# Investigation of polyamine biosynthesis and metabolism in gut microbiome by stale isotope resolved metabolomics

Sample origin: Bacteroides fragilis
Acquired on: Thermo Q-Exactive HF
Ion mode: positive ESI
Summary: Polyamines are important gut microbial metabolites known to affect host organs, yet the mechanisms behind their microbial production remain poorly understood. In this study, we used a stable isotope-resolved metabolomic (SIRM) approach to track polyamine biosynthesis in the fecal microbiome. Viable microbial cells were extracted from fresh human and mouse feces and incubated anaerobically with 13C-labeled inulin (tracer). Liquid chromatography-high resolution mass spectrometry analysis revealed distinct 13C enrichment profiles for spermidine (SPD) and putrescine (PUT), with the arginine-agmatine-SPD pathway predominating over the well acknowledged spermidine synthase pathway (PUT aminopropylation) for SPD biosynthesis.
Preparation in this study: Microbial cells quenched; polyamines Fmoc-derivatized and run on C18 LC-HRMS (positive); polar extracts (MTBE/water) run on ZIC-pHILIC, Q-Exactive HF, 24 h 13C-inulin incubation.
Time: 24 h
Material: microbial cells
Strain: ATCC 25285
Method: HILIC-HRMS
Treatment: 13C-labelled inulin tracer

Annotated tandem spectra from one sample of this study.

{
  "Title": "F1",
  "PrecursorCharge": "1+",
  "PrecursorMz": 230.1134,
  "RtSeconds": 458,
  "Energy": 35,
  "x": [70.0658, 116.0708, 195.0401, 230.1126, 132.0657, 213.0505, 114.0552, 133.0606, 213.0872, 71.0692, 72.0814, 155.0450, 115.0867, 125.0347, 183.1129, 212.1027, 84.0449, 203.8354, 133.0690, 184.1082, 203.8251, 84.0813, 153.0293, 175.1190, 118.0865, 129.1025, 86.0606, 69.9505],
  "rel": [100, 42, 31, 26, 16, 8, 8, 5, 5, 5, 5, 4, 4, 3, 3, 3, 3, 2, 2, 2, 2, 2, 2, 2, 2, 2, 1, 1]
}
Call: C9H16N3O4+; most likely C9H15N3O4 as [M+H]+. No structure assigned.
Fragment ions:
70.0658 C4H8N+ loss of C5H8N2O4
72.0814 C4H10N+ loss of C5H6N2O4
114.0552 C5H8NO2+ loss of C4H8N2O2
116.0708 C5H10NO2+ loss of C4H6N2O2
132.0657 C5H10NO3+ loss of C4H6N2O
133.0606 C4H9N2O3+ loss of C5H7NO
155.0450 C6H7N2O3+ loss of C3H9NO
213.0872 C9H13N2O4+ loss of NH3
230.1126 C9H16N3O4+ (precursor)
Ranked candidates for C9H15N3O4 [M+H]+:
prolylasparagine, NC(=O)CC(NC(=O)C1CCCN1)C(=O)O, p=0.16
something else, p=0.84

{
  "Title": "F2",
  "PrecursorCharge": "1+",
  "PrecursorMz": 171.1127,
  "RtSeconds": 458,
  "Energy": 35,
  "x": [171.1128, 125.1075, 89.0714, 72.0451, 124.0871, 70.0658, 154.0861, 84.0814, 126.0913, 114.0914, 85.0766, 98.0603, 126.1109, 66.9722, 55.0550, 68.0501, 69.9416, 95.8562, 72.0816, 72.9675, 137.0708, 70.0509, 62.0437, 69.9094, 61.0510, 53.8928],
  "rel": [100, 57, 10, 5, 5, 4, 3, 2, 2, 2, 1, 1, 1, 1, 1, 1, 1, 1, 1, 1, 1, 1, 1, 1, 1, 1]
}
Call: Ion formula C8H15N2O2+; adduct and structure open. Class: Carboxylic acids and derivatives.
Fragment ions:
70.0658 C4H8N+ loss of C4H7NO2
72.0451 C3H6NO+ loss of C5H9NO
89.0714 C3H9N2O+ loss of C5H6O
125.1075 C7H13N2+ loss of CH2O2
154.0861 C8H12NO2+ loss of NH3
171.1128 C8H15N2O2+ (precursor)

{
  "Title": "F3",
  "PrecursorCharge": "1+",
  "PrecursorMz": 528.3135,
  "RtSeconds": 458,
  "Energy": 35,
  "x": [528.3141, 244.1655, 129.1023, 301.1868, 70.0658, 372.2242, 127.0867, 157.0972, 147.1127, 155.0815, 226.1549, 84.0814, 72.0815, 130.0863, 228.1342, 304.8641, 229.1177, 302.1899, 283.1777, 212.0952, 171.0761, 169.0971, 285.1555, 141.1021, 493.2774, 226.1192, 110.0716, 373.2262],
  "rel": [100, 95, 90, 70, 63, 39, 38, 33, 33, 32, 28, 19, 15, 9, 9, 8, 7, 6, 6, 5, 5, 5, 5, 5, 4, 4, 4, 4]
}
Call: C23H42N7O7+; most likely C23H41N7O7 as [M+H]+. No structure assigned. Class: Polypeptides.
Fragment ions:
70.0658 C4H8N+
72.0815 C4H10N+
84.0814 C5H10N+
110.0716 C5H8N3+
127.0867 C6H11N2O+
129.1023 C6H13N2O+
130.0863 C6H12NO2+
141.1021 C7H13N2O+
147.1127 C6H15N2O2+
155.0815 C7H11N2O2+
157.0972 C7H13N2O2+
169.0971 C8H13N2O2+
171.0761 C7H11N2O3+
226.1192 C10H16N3O3+
226.1549 C11H20N3O2+
228.1342 C10H18N3O3+
244.1655 C11H22N3O3+
283.1777 C13H23N4O3+
285.1555 C12H21N4O4+
301.1868 C13H25N4O4+
372.2242 C16H30N5O5+ loss of C7H12N2O2
493.2774 C23H37N6O6+ loss of H2O + NH3
528.3141 C23H42N7O7+ (precursor)

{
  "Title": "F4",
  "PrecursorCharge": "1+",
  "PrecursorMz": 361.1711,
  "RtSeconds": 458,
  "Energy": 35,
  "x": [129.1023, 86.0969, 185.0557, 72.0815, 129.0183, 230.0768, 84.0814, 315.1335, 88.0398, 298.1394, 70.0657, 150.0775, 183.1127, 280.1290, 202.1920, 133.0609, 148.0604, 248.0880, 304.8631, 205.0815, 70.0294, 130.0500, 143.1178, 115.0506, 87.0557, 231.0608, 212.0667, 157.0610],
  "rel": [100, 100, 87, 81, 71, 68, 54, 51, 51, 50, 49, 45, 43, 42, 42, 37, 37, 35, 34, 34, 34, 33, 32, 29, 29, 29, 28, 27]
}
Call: C14H25N4O7+; most likely C14H24N4O7 as [M+H]+. No structure assigned.
Fragment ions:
70.0294 C3H4NO+
70.0657 C4H8N+
72.0815 C4H10N+
84.0814 C5H10N+
86.0969 C5H12N+
87.0557 C3H7N2O+
88.0398 C3H6NO2+
115.0506 C4H7N2O2+
129.0183 C5H5O4+
129.1023 C6H13N2O+
130.0500 C5H8NO3+
133.0609 C4H9N2O3+
143.1178 C7H15N2O+
148.0604 C5H10NO4+
157.0610 C6H9N2O3+
183.1127 C9H15N2O2+ loss of C5H10N2O5
185.0557 C7H9N2O4+ loss of C7H16N2O3
205.0815 C7H13N2O5+ loss of C7H12N2O2
212.0667 C8H10N3O4+ loss of C6H15NO3
230.0768 C8H12N3O5+ loss of C6H13NO2
231.0608 C8H11N2O6+ loss of C6H14N2O
248.0880 C8H14N3O6+ loss of C6H11NO
280.1290 C13H18N3O4+ loss of CH7NO3
298.1394 C13H20N3O5+ loss of CH5NO2

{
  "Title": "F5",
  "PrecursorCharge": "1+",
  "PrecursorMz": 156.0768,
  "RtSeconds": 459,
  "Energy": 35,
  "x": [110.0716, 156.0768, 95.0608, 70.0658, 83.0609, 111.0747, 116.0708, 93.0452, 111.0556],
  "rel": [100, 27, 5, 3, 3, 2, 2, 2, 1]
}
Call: Ion formula C6H10N3O2+; adduct and structure open. Class: Carboxylic acids and derivatives. May be an in-source fragment.
Fragment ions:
95.0608 C5H7N2+ loss of CH3NO2
110.0716 C5H8N3+ loss of CH2O2
156.0768 C6H10N3O2+ (precursor)

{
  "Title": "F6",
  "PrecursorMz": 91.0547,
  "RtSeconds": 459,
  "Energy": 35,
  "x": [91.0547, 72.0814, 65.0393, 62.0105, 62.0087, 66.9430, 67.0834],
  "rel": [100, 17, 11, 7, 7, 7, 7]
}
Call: Not annotated.

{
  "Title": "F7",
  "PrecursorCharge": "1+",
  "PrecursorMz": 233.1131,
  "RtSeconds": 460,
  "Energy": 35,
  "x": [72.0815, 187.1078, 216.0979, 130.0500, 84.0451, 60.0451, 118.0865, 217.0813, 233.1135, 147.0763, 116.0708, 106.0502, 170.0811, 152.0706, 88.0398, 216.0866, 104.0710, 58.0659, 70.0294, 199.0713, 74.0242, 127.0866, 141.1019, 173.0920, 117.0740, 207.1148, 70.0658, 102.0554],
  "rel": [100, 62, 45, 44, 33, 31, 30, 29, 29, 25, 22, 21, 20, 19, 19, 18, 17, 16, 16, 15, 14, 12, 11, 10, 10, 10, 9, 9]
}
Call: C9H17N2O5+; most likely C9H16N2O5 as [M+H]+. No structure assigned. Class: Carboxylic acids and derivatives.
Fragment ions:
58.0659 C3H8N+ loss of C6H9NO5
60.0451 C2H6NO+ loss of C7H11NO4
70.0294 C3H4NO+ loss of C6H13NO4
70.0658 C4H8N+ loss of C5H9NO5
72.0815 C4H10N+ loss of C5H7NO5
74.0242 C2H4NO2+ loss of C7H13NO3
84.0451 C4H6NO+ loss of C5H11NO4
88.0398 C3H6NO2+ loss of C6H11NO3
102.0554 C4H8NO2+ loss of C5H9NO3
104.0710 C4H10NO2+ loss of C5H7NO3
106.0502 C3H8NO3+ loss of C6H9NO2
116.0708 C5H10NO2+ loss of C4H7NO3
118.0865 C5H12NO2+ loss of C4H5NO3
127.0866 C6H11N2O+ loss of C3H6O4
130.0500 C5H8NO3+ loss of C4H9NO2
141.1019 C7H13N2O+ loss of C2H4O4
147.0763 C5H11N2O3+ loss of C4H6O2
152.0706 C8H10NO2+ loss of CH7NO3
170.0811 C8H12NO3+ loss of CH5NO2
173.0920 C7H13N2O3+ loss of C2H4O2
187.1078 C8H15N2O3+ loss of CH2O2
199.0713 C8H11N2O4+ loss of CH6O
216.0866 C9H14NO5+ loss of NH3
233.1135 C9H17N2O5+ (precursor)

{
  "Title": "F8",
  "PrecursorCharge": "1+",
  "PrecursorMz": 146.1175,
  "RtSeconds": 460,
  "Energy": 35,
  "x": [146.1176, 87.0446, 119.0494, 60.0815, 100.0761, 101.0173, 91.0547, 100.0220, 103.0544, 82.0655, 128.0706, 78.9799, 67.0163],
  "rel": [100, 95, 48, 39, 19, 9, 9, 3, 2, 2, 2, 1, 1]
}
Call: Ion formula C7H16NO2+; adduct and structure open.
Fragment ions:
60.0815 C3H10N+ loss of C4H6O2
87.0446 C4H7O2+ loss of C3H9N
100.0761 C5H10NO+ loss of C2H6O
146.1176 C7H16NO2+ (precursor)
Ranked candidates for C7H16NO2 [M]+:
Acetylcholine, CC(=O)OCC[N+](C)(C)C, p=0.30
Deoxycarnitine, C[N+](C)(C)CCCC(=O)O, p=0.10
something else, p=0.60

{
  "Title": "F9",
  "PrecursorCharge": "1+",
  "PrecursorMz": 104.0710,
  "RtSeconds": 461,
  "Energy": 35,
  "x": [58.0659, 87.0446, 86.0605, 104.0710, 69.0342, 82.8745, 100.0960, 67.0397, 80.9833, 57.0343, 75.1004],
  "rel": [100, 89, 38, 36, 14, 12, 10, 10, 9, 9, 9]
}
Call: C4H10NO2+; most likely C4H9NO2 as [M+H]+. No structure assigned.
Fragment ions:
57.0343 C3H5O+ loss of CH5NO
58.0659 C3H8N+ loss of CH2O2
69.0342 C4H5O+ loss of H2O + NH3
86.0605 C4H8NO+ loss of H2O
87.0446 C4H7O2+ loss of NH3
104.0710 C4H10NO2+ (precursor)
Ranked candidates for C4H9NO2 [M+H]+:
gamma-Aminobutyric acid, NCCCC(=O)O, p=0.19
something else, p=0.81

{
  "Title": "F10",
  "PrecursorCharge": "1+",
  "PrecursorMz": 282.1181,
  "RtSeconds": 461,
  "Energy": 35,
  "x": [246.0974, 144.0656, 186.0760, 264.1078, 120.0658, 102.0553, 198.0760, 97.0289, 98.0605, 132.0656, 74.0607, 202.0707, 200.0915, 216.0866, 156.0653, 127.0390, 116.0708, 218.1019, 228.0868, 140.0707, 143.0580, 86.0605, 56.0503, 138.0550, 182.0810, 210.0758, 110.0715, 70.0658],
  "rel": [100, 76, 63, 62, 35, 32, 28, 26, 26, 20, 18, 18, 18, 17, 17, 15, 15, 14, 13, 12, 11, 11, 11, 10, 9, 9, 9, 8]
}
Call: C10H20NO8+; most likely C10H19NO8 as [M+H]+. No structure assigned.
Fragment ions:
56.0503 C3H6N+
70.0658 C4H8N+
74.0607 C3H8NO+
86.0605 C4H8NO+ loss of C6H12O7
97.0289 C5H5O2+ loss of C5H15NO6
98.0605 C5H8NO+ loss of C5H12O7
102.0553 C4H8NO2+ loss of C6H12O6
116.0708 C5H10NO2+ loss of C5H10O6
120.0658 C4H10NO3+ loss of C6H10O5
127.0390 C6H7O3+ loss of C4H13NO5
132.0656 C5H10NO3+ loss of C5H10O5
138.0550 C7H8NO2+ loss of C3H12O6
140.0707 C7H10NO2+ loss of C3H10O6
144.0656 C6H10NO3+ loss of C4H10O5
156.0653 C7H10NO3+ loss of C3H10O5
182.0810 C9H12NO3+ loss of CH8O5
186.0760 C8H12NO4+ loss of C2H8O4
198.0760 C9H12NO4+ loss of CH8O4
200.0915 C9H14NO4+ loss of CH6O4
202.0707 C8H12NO5+ loss of C2H8O3
210.0758 C10H12NO4+ loss of H8O4
216.0866 C9H14NO5+ loss of CH6O3
218.1019 C9H16NO5+ loss of CH2O2 + H2O
228.0868 C10H14NO5+ loss of 3 H2O
246.0974 C10H16NO6+ loss of 2 H2O
264.1078 C10H18NO7+ loss of H2O
Ranked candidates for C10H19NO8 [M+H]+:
CC(O)C(NCC1(O)OCC(O)C(O)C1O)C(=O)O, p=0.09
CC(O)C(NCC(=O)C(O)C(O)C(O)CO)C(=O)O, p=0.06
CC(O)C(NC(C=O)C(O)C(O)C(O)CO)C(=O)O (in silico), p=0.06
N-(1-Deoxy-1-fructosyl)threonine, CC(O)C(NCC1(O)OC(CO)C(O)C1O)C(=O)O, p=0.04
something else, p=0.75

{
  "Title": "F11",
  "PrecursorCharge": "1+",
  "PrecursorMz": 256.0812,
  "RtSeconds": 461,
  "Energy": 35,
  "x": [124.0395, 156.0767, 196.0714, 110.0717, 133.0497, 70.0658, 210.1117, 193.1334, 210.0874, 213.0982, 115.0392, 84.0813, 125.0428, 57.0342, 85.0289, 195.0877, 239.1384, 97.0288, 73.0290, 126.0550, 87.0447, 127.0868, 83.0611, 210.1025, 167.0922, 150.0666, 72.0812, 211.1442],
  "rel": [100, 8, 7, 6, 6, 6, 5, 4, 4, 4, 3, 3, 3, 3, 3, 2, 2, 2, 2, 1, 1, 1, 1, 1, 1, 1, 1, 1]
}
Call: Ion formula C11H14NO6+; adduct and structure open.
Fragment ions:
70.0658 C4H8N+ loss of C7H6O6
124.0395 C6H6NO2+ loss of C5H8O4
133.0497 C5H9O4+ loss of C6H5NO2
Ranked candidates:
ribosylnicotinic acid, O=C([O-])c1ccc[n+](C2OC(CO)C(O)C2O)c1 as [M]+, p=0.30
O=C([O-])c1ccc[n+](C2OCC(O)C(O)C2O)c1 as [M+H]+, p=0.04
something else, p=0.66

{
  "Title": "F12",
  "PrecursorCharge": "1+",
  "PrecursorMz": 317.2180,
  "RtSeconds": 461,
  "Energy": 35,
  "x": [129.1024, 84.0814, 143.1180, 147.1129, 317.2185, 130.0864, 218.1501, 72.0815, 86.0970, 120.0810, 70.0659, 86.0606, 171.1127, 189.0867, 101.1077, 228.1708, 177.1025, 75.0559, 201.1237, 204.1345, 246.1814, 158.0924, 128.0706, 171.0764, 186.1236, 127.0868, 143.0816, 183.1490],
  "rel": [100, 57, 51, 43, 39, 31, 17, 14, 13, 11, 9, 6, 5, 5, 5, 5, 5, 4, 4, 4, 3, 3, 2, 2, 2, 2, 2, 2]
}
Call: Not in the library, but it fragments like isoleucylisoleucyllysine (CCC(C)C(N)C(=O)NC(C(=O)NC(CCCCN)C(=O)O)C(C)CC) offset by -56.0626 = -C4H8. 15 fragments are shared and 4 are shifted. Likely C14H28N4O4, observed as [M+H]+. The scaffold is a hypothesis.
Fragment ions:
70.0659 C4H8N+
72.0815 C4H10N+
84.0814 C5H10N+
86.0606 C4H8NO+
86.0970 C5H12N+
101.1077 C5H13N2+
120.0810 C8H10N+ loss of C6H19N3O4
128.0706 C6H10NO2+ loss of C8H19N3O2
129.1024 C6H13N2O+ loss of C8H16N2O3
130.0864 C6H12NO2+ loss of C8H17N3O2
143.1180 C7H15N2O+ loss of C7H14N2O3
147.1129 C6H15N2O2+ loss of C8H14N2O2
171.1127 C8H15N2O2+ loss of C6H14N2O2
186.1236 C8H16N3O2+ loss of C6H13NO2
204.1345 C8H18N3O3+ loss of C6H11NO
317.2185 C14H29N4O4+ (precursor)

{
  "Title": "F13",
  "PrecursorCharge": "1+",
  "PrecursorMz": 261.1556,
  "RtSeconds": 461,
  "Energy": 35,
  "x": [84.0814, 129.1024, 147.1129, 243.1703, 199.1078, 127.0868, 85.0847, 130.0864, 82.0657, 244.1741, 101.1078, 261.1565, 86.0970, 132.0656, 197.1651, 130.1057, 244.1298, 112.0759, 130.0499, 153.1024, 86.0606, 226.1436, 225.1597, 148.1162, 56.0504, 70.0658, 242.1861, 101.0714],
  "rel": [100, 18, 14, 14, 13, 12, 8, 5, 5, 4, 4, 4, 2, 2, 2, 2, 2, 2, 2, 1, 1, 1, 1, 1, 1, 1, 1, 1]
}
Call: C10H21N4O4+; most likely C10H20N4O4 as [M+H]+. No structure assigned.
Fragment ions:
82.0657 C5H8N+ loss of C5H13N3O4
84.0814 C5H10N+ loss of C5H11N3O4
127.0868 C6H11N2O+ loss of C4H10N2O3
129.1024 C6H13N2O+ loss of C4H8N2O3
130.0864 C6H12NO2+ loss of C4H9N3O2
147.1129 C6H15N2O2+ loss of C4H6N2O2
199.1078 C9H15N2O3+ loss of CH6N2O
261.1565 C10H21N4O4+ (precursor)

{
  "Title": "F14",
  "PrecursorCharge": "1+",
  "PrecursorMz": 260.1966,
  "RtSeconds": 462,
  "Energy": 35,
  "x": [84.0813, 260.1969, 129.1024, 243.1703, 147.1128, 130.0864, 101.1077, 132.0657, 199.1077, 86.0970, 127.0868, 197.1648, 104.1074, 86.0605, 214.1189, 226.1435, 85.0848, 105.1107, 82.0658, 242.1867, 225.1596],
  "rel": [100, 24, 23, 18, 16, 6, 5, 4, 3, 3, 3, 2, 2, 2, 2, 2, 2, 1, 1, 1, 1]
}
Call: Putatively H-Lys-Leu-OH (C12H25N3O3, [M+H]+): CC(C)CC(NC(=O)C(N)CCCCN)C(=O)O The isomer Lysyl-Isoleucine (CCC(C)C(NC(=O)C(N)CCCCN)C(=O)O) fits about as well.
Fragment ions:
84.0813 C5H10N+ loss of C7H16N2O3
86.0970 C5H12N+ loss of C7H14N2O3
101.1077 C5H13N2+ loss of C7H13NO3
129.1024 C6H13N2O+ loss of C6H13NO2
130.0864 C6H12NO2+ loss of C6H14N2O
147.1128 C6H15N2O2+ loss of C6H11NO
197.1648 C11H21N2O+ loss of CH5NO2
225.1596 C12H21N2O2+ loss of H2O + NH3
242.1867 C12H24N3O2+ loss of H2O
243.1703 C12H23N2O3+ loss of NH3
260.1969 C12H26N3O3+ (precursor)

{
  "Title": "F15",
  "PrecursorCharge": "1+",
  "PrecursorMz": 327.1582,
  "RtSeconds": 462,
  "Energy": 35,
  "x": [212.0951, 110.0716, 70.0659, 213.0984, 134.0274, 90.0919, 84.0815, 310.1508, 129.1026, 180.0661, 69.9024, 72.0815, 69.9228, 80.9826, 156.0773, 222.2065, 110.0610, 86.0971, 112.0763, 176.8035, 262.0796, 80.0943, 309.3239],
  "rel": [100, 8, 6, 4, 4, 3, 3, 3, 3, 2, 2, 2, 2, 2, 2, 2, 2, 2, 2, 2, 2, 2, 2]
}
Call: Not annotated.

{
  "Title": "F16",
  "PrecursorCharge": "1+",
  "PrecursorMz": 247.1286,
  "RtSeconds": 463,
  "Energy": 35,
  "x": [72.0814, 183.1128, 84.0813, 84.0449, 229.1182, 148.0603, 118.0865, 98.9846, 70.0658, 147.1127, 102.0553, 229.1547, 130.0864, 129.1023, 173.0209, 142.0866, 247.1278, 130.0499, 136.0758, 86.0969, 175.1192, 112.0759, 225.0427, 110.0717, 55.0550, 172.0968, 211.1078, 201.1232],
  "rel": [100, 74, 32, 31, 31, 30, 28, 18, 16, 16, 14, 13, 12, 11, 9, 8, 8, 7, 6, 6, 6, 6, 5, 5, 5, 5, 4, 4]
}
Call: Ion formula C10H19N2O5+; adduct and structure open. Class: Carboxylic acids and derivatives.
Fragment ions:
55.0550 C4H7+ loss of C6H12N2O5
70.0658 C4H8N+ loss of C6H11NO5
72.0814 C4H10N+ loss of C6H9NO5
84.0449 C4H6NO+ loss of C6H13NO4
84.0813 C5H10N+ loss of C5H9NO5
86.0969 C5H12N+ loss of C5H7NO5
102.0553 C4H8NO2+ loss of C6H11NO3
112.0759 C6H10NO+ loss of C4H9NO4
118.0865 C5H12NO2+ loss of C5H7NO3
129.1023 C6H13N2O+ loss of C4H6O4
130.0499 C5H8NO3+ loss of C5H11NO2
130.0864 C6H12NO2+ loss of C4H7NO3
136.0758 C8H10NO+ loss of C2H9NO4
142.0866 C7H12NO2+ loss of C3H7NO3
147.1127 C6H15N2O2+ loss of C4H4O3
148.0603 C5H10NO4+ loss of C5H9NO
172.0968 C8H14NO3+ loss of C2H5NO2
183.1128 C9H15N2O2+ loss of CH2O2 + H2O
201.1232 C9H17N2O3+ loss of CH2O2
211.1078 C10H15N2O3+ loss of 2 H2O
229.1182 C10H17N2O4+ loss of H2O
247.1278 C10H19N2O5+ (precursor)

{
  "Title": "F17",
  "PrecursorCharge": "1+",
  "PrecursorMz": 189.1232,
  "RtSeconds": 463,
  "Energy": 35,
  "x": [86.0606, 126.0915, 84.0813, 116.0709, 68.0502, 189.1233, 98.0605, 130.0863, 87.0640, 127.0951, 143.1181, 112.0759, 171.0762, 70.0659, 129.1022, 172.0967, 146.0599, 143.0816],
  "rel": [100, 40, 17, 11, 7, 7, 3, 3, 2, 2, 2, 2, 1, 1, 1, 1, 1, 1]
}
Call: Ion formula C8H17N2O3+; adduct and structure open. Class: Carboxylic acids and derivatives. May be an in-source fragment.
Fragment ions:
68.0502 C4H6N+ loss of C4H11NO3
84.0813 C5H10N+ loss of C3H7NO3
86.0606 C4H8NO+ loss of C4H9NO2
116.0709 C5H10NO2+ loss of C3H7NO
126.0915 C7H12NO+ loss of CH5NO2
189.1233 C8H17N2O3+ (precursor)

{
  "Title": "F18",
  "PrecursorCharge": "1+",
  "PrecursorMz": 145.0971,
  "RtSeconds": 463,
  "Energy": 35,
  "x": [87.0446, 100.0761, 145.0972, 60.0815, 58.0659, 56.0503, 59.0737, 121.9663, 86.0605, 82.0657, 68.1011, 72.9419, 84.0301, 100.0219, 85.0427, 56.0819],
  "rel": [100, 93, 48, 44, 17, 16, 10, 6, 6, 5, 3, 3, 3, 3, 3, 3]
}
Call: Ion formula C6H13N2O2+; adduct and structure open.
Fragment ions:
56.0503 C3H6N+ loss of C3H7NO2
58.0659 C3H8N+ loss of C3H5NO2
60.0815 C3H10N+ loss of C3H3NO2
82.0657 C5H8N+ loss of CH5NO2
86.0605 C4H8NO+ loss of C2H5NO
87.0446 C4H7O2+ loss of C2H6N2
100.0761 C5H10NO+ loss of CH3NO
145.0972 C6H13N2O2+ (precursor)

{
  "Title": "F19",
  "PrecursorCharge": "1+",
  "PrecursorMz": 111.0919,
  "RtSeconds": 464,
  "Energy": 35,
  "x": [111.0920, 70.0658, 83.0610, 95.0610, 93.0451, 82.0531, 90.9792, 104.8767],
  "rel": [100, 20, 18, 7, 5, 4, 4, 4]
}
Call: Ion formula C6H11N2+; adduct and structure open.
Fragment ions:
70.0658 C4H8N+ loss of C2H3N
83.0610 C4H7N2+ loss of C2H4
95.0610 C5H7N2+ loss of CH4
111.0920 C6H11N2+ (precursor)

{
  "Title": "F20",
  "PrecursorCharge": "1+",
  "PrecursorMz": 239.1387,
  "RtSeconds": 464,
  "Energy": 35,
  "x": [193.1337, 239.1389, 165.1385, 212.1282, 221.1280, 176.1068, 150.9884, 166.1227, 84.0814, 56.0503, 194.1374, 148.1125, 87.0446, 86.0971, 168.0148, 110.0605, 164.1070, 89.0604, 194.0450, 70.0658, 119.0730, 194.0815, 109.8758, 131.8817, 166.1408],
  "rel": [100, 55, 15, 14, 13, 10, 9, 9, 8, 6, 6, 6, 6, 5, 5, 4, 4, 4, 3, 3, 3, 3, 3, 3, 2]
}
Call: Ion formula C12H19N2O3+; adduct and structure open. Class: Carboxylic acids and derivatives.
Fragment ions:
56.0503 C3H6N+ loss of C9H13NO3
84.0814 C5H10N+ loss of C7H9NO3
86.0971 C5H12N+ loss of C7H7NO3
87.0446 C4H7O2+ loss of C8H12N2O
110.0605 C6H8NO+ loss of C6H11NO2
148.1125 C10H14N+ loss of C2H5NO3
165.1385 C10H17N2+ loss of C2H2O3
166.1227 C10H16NO+ loss of C2H3NO2
176.1068 C11H14NO+ loss of CH5NO2
193.1337 C11H17N2O+ loss of CH2O2
212.1282 C11H18NO3+ loss of HCN
221.1280 C12H17N2O2+ loss of H2O
239.1389 C12H19N2O3+ (precursor)
Ranked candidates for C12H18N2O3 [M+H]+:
O=C(O)C1C2CNCC(C2)C2CCCC(=O)N21, p=0.04
2-amino-6-(2-formyl-5-methylpyrrol-1-yl)hexanoic acid, Cc1ccc(C=O)n1CCCCC(N)C(=O)O (in silico), p=0.04
O=C(O)C1CC2(CN1)CC1(CCCC1)NC2=O, p=0.03
something else, p=0.89

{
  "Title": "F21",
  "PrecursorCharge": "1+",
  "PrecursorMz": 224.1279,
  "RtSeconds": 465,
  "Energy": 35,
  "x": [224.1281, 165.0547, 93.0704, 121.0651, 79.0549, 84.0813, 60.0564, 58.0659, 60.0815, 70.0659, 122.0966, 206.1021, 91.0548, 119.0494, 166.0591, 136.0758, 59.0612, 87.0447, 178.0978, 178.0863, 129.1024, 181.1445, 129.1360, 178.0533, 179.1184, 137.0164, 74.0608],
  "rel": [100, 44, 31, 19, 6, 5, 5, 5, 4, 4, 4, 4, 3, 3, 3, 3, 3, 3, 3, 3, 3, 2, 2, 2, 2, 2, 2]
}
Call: Ion formula C12H18NO3+; adduct and structure open.
Fragment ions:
58.0659 C3H8N+ loss of C9H10O3
60.0815 C3H10N+ loss of C9H8O3
70.0659 C4H8N+ loss of C8H10O3
79.0549 C6H7+ loss of C6H11NO3
84.0813 C5H10N+ loss of C7H8O3
87.0447 C4H7O2+ loss of C8H11NO
91.0548 C7H7+ loss of C5H11NO3
93.0704 C7H9+ loss of C5H9NO3
119.0494 C8H7O+ loss of C4H11NO2
121.0651 C8H9O+ loss of C4H9NO2
122.0966 C8H12N+ loss of C4H6O3
136.0758 C8H10NO+ loss of C4H8O2
165.0547 C9H9O3+ loss of C3H9N
178.0863 C10H12NO2+ loss of C2H6O
224.1281 C12H18NO3+ (precursor)

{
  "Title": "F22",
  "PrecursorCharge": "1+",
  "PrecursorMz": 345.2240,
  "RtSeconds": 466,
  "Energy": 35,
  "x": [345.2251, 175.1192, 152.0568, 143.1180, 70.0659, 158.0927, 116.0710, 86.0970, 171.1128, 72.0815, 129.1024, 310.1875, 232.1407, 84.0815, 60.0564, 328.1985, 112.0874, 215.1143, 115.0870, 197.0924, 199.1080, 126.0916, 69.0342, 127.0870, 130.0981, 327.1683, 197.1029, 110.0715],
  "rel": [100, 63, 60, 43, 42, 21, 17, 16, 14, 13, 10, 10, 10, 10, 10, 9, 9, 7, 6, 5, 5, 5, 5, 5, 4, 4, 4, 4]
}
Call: C14H29N6O4+; most likely C14H28N6O4 as [M+H]+. No structure assigned.
Fragment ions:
69.0342 C4H5O+
70.0659 C4H8N+
72.0815 C4H10N+
84.0815 C5H10N+
86.0970 C5H12N+
110.0715 C5H8N3+
112.0874 C5H10N3+
115.0870 C5H11N2O+
116.0710 C5H10NO2+
126.0916 C7H12NO+
127.0870 C6H11N2O+
129.1024 C6H13N2O+
130.0981 C5H12N3O+
143.1180 C7H15N2O+
152.0568 C5H6N5O+ loss of C9H23NO3
158.0927 C6H12N3O2+ loss of C8H17N3O2
171.1128 C8H15N2O2+ loss of C6H14N4O2
175.1192 C6H15N4O2+ loss of C8H14N2O2
197.0924 C9H13N2O3+ loss of C5H16N4O
197.1029 C8H13N4O2+ loss of C6H16N2O2
199.1080 C9H15N2O3+ loss of C5H14N4O
215.1143 C8H15N4O3+ loss of C6H14N2O
232.1407 C8H18N5O3+ loss of C6H11NO
310.1875 C14H24N5O3+ loss of H2O + NH3
328.1985 C14H26N5O4+ loss of NH3
345.2251 C14H29N6O4+ (precursor)
